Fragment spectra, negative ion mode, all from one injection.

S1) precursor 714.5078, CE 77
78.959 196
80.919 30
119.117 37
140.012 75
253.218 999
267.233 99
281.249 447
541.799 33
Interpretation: Head-group and chain ions give phosphatidylethanolamine: PE 16:1_18:1, C39H74NO8P, [M-H]-. Chain lengths come from the fragments; sn-positions and double-bond positions are open. Observed at 2.9 min.
Annotated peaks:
  78.959 = O3P-
  140.012 = C2H7NO4P-
  253.218 = C16H29O2-
  267.233 = C17H31O2-
  281.249 = C18H33O2-

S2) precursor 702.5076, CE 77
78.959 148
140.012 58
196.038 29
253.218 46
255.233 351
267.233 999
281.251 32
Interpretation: [M-H]- of PE 16:0_17:1, C38H74NO8P (rule-based lipid annotation). Observed at 2.9 min.
Annotated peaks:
  78.959 = O3P-
  140.012 = C2H7NO4P-
  253.218 = C16H29O2-
  255.233 = C16H31O2-
  267.233 = C17H31O2-

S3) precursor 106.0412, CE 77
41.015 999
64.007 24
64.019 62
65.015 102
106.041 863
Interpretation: Composition C5H4N3-; not identified further. Observed at 2.9 min.
Annotated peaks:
  64.019 = C4H2N- (loss of CH2N2)
  65.015 = C3HN2- (loss of C2H3N)
  106.041 = precursor

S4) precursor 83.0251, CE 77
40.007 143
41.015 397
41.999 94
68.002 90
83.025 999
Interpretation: Likely formula C3H4N2O ([M-H]-, ion C3H3N2O-). Observed at 2.9 min.
Annotated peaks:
  41.999 = CNO- (loss of C2H3N)
  68.002 = C2N2O-•
  83.025 = precursor
Possible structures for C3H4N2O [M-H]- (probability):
  N-cyanoacetamide, CC(=O)NC#N 43%
  not listed 57%

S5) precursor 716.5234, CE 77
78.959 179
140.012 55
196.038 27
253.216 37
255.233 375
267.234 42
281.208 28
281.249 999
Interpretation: Level 3: PE 16:0_18:1 | C39H76NO8P | [M-H]-. Double-bond positions are not determined. Observed at 2.9 min.
Annotated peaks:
  78.959 = O3P-
  140.012 = C2H7NO4P-
  255.233 = C16H31O2-
  267.234 = C17H31O2-
  281.249 = C18H33O2-

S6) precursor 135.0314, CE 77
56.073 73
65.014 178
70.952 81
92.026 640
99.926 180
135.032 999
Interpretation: Composition C5H3N4O-; not identified further. Class: Imidazopyrimidines. Observed at 3.0 min.
Annotated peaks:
  65.014 = C3HN2- (loss of C2H2N2O)
  92.026 = C4H2N3- (loss of HNCO)
  135.032 = precursor

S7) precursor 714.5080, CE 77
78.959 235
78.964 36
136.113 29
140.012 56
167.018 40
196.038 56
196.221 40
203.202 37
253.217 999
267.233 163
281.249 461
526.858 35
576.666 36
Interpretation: phosphatidylethanolamine; PE 34:2; C39H74NO8P; [M-H]-. Observed at 3.0 min.
Annotated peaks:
  78.959 = O3P-
  140.012 = C2H7NO4P-
  196.038 = C5H11NO5P-
  253.217 = C16H29O2-
  267.233 = C17H31O2-
  281.249 = C18H33O2-

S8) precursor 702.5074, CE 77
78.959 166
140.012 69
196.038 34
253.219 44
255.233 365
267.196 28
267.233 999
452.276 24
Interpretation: Fragments are those of a phosphatidylethanolamine. Mass fits PE 16:0_17:1, C38H74NO8P, as [M-H]-. Observed at 3.0 min.
Annotated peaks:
  78.959 = O3P-
  140.012 = C2H7NO4P-
  253.219 = C16H29O2-
  255.233 = C16H31O2-
  267.233 = C17H31O2-

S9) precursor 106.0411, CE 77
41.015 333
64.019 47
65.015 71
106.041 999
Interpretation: Likely formula C5H5N3 ([M-H]-, ion C5H4N3-). Observed at 3.0 min.
Annotated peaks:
  64.019 = C4H2N- (loss of CH2N2)
  65.015 = C3HN2- (loss of C2H3N)
  106.041 = precursor
Possible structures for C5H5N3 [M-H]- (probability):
  5-ethynyl-1H-imidazol-2-amine, C#Cc1cnc(N)[nH]1 11%
  CC(CC#N)=NC#N (in silico) 4%
  not listed 85%

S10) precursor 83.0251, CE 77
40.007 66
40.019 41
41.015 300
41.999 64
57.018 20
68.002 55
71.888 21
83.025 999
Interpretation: Composition C3H3N2O-; not identified further. Observed at 3.0 min.
Annotated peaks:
  40.019 = C2H2N- (loss of HNCO)
  41.999 = CNO- (loss of C2H3N)
  68.002 = C2N2O-•
  83.025 = precursor

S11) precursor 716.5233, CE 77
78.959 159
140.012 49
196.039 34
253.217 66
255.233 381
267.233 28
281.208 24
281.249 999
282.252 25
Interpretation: Fragments are those of a phosphatidylethanolamine. Mass fits PE 16:0_18:1, C39H76NO8P, as [M-H]-. Observed at 3.0 min.
Annotated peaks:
  78.959 = O3P-
  140.012 = C2H7NO4P-
  253.217 = C16H29O2-
  255.233 = C16H31O2-
  281.249 = C18H33O2-

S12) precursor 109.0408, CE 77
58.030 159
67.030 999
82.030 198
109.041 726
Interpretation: Likely formula C5H6N2O ([M-H]-, ion C5H5N2O-). Observed at 3.0 min.
Annotated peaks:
  67.030 = C3H3N2- (loss of C2H2O)
  82.030 = C4H4NO- (loss of HCN)
  109.041 = precursor
Possible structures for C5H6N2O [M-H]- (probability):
  N-[(Z)-2-cyanoethenyl]acetamide, CC(=O)NC=CC#N 36%
  N-(1-cyanoethenyl)acetamide, C=C(C#N)NC(C)=O 12%
  1-Acetylimidazole, CC(=O)n1ccnc1 4%
  not listed 48%

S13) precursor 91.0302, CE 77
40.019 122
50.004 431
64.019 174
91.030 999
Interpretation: Composition C5H3N2-; not identified further. Observed at 3.0 min.
Annotated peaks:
  50.004 = C3N- (loss of C2H3N)
  64.019 = C4H2N- (loss of HCN)
  91.030 = precursor

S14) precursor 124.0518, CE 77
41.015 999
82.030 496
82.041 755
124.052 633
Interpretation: Composition C5H6N3O-; not identified further. Observed at 3.1 min.
Annotated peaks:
  82.030 = C4H4NO- (loss of CH2N2)
  82.041 = C3H4N3- (loss of C2H2O)
  124.052 = precursor

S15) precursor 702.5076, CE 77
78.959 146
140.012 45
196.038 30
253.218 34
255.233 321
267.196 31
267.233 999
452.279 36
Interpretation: Head-group and chain ions give phosphatidylethanolamine: PE 16:0_17:1, C38H74NO8P, [M-H]-. Double-bond positions are not determined. Observed at 3.1 min.
Annotated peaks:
  78.959 = O3P-
  140.012 = C2H7NO4P-
  255.233 = C16H31O2-
  267.233 = C17H31O2-

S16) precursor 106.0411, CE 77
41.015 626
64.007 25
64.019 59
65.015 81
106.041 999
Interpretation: Likely formula C5H5N3 ([M-H]-, ion C5H4N3-). Observed at 3.1 min.
Annotated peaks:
  64.019 = C4H2N- (loss of CH2N2)
  65.015 = C3HN2- (loss of C2H3N)
  106.041 = precursor
Possible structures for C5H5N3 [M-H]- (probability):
  5-ethynyl-1H-imidazol-2-amine, C#Cc1cnc(N)[nH]1 11%
  CC(CC#N)=NC#N (in silico) 4%
  not listed 85%

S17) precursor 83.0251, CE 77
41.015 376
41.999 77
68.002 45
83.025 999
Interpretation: Likely formula C3H4N2O ([M-H]-, ion C3H3N2O-). Observed at 3.1 min.
Annotated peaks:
  41.999 = CNO- (loss of C2H3N)
  68.002 = C2N2O-•
  83.025 = precursor
Possible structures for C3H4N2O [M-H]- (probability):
  N-cyanoacetamide, CC(=O)NC#N 30%
  not listed 70%

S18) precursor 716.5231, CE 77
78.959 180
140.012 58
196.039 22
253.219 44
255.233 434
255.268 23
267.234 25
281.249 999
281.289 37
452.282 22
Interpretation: Lipid: PE 16:0_18:1 (C39H76NO8P, [M-H]-). Double-bond positions are not determined. Observed at 3.1 min.
Annotated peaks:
  78.959 = O3P-
  140.012 = C2H7NO4P-
  255.233 = C16H31O2-
  281.249 = C18H33O2-

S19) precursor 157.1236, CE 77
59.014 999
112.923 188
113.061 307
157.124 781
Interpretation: Likely formula C9H18O2 ([M-H]-, ion C9H17O2-). Observed at 3.1 min.
Annotated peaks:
  59.014 = C2H3O2- (loss of C7H14)
  113.061 = C6H9O2- (loss of C3H8)
  157.124 = precursor

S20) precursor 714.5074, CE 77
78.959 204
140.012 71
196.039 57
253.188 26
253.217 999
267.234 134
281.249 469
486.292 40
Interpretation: phosphatidylethanolamine; PE 16:1_18:1; C39H74NO8P; [M-H]-. Observed at 3.1 min.
Annotated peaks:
  78.959 = O3P-
  140.012 = C2H7NO4P-
  196.039 = C5H11NO5P-
  253.217 = C16H29O2-
  267.234 = C17H31O2-
  281.249 = C18H33O2-

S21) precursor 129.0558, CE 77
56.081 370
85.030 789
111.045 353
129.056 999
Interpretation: Likely formula C6H10O3 ([M-H]-, ion C6H9O3-). Observed at 3.1 min.
Annotated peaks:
  85.030 = C4H5O2- (loss of C2H4O)
  111.045 = C6H7O2- (loss of H2O)
  129.056 = precursor
Possible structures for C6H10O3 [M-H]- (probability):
  2-Oxohexanoic acid, CCCCC(=O)C(=O)O 34%
  5-hydroxy-2-oxohexanal, CC(O)CCC(=O)C=O 6%
  not listed 60%

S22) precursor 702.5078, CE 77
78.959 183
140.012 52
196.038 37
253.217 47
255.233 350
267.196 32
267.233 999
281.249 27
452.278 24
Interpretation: Fragments are those of a phosphatidylethanolamine. Mass fits PE 16:0_17:1, C38H74NO8P, as [M-H]-. Observed at 3.1 min.
Annotated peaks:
  78.959 = O3P-
  140.012 = C2H7NO4P-
  253.217 = C16H29O2-
  255.233 = C16H31O2-
  267.233 = C17H31O2-

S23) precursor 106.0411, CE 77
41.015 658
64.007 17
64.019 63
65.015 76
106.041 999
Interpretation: Likely formula C5H5N3 ([M-H]-, ion C5H4N3-). Observed at 3.1 min.
Annotated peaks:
  64.019 = C4H2N- (loss of CH2N2)
  65.015 = C3HN2- (loss of C2H3N)
  106.041 = precursor
Possible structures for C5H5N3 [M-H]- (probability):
  5-ethynyl-1H-imidazol-2-amine, C#Cc1cnc(N)[nH]1 11%
  CC(CC#N)=NC#N (in silico) 4%
  not listed 85%

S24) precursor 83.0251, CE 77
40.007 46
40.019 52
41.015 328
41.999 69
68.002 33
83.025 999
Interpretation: Composition C3H3N2O-; not identified further. Observed at 3.1 min.
Annotated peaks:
  40.019 = C2H2N- (loss of HNCO)
  41.999 = CNO- (loss of C2H3N)
  83.025 = precursor

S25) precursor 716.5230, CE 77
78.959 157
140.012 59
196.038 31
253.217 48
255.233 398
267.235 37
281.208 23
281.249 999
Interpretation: Head-group and chain ions give phosphatidylethanolamine: PE 16:0_18:1, C39H76NO8P, [M-H]-. Double-bond positions are not determined. Observed at 3.1 min.
Annotated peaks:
  78.959 = O3P-
  140.012 = C2H7NO4P-
  253.217 = C16H29O2-
  255.233 = C16H31O2-
  281.249 = C18H33O2-

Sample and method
Organism or sample type: Escherichia coli
Mass spectrometer: Thermo Orbitrap Exploris 240
Sample metadata: material: bacterial cell pellet; strain: clinical isolate; time: 2 h; treatment: untreated growth control; sample source: E coli bacteria medium supernatant; timepoint: 2h
Data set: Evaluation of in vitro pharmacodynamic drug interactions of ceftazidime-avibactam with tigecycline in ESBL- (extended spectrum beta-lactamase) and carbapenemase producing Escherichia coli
